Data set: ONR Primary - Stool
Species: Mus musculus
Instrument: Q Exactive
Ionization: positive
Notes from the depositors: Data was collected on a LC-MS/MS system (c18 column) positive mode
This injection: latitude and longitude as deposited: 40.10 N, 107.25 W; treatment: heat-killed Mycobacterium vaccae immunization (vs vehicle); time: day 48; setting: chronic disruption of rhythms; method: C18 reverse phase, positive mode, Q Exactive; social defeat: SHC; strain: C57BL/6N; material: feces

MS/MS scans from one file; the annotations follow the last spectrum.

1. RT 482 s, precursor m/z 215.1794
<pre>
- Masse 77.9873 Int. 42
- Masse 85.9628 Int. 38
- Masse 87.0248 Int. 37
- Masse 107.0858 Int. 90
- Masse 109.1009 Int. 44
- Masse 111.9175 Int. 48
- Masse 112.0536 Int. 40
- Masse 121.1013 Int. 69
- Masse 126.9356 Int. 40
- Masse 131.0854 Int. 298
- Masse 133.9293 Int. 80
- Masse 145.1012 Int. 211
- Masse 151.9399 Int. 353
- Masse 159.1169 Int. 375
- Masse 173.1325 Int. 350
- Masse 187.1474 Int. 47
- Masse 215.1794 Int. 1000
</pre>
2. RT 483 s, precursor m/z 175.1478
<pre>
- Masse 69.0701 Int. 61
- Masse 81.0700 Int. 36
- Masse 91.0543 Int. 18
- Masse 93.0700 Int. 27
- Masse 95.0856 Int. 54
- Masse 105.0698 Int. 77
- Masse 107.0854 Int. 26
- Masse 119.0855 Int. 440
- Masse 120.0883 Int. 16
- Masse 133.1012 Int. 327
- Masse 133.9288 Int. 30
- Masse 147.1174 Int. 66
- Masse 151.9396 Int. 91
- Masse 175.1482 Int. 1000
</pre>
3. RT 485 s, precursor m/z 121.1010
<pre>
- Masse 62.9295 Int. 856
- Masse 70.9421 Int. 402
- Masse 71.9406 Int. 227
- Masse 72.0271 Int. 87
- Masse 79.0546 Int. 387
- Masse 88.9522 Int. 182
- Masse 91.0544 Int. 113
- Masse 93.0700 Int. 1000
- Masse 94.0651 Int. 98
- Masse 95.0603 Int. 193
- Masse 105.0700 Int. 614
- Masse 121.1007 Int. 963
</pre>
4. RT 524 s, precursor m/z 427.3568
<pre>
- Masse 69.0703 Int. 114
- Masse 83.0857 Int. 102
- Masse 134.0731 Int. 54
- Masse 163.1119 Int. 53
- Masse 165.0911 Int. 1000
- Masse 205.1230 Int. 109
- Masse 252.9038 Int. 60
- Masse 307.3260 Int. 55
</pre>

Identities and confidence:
1 (215.1794): Composition C16H23+; not identified further.
Assigned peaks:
107.0858 = C8H11+
109.1009 = C8H13+
121.1013 = C9H13+
131.0854 = C10H11+
145.1012 = C11H13+
159.1169 = C12H15+
173.1325 = C13H17+
187.1474 = C14H19+
215.1794 = precursor
2 (175.1478): Composition C13H19+; not identified further. Confidence 1.00.
Assigned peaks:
69.0701 = C5H9+
81.0700 = C6H9+
91.0543 = C7H7+
93.0700 = C7H9+
95.0856 = C7H11+
105.0698 = C8H9+
107.0854 = C8H11+
119.0855 = C9H11+
133.1012 = C10H13+
147.1174 = C11H15+
175.1482 = precursor
Structure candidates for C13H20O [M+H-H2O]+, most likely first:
2,5,5-trimethyl-1,3,6,7-tetrahydronaphthalen-2-ol, CC1(O)CC=C2C(=CCCC2(C)C)C1 12%
CC1=CC2=CC(O)CC(C)(C)C2CC1 (in silico) 3%
not listed 85%
3 (121.1010): Composition C9H13+; not identified further.
Assigned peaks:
79.0546 = C6H7+
91.0544 = C7H7+
93.0700 = C7H9+
105.0700 = C8H9+
121.1007 = precursor
4 (427.3568): Composition C29H47O2+; not identified further. Confidence 0.99.
Assigned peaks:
69.0703 = C5H9+
83.0857 = C6H11+
163.1119 = C11H15O+
165.0911 = C10H13O2+
205.1230 = C13H17O2+
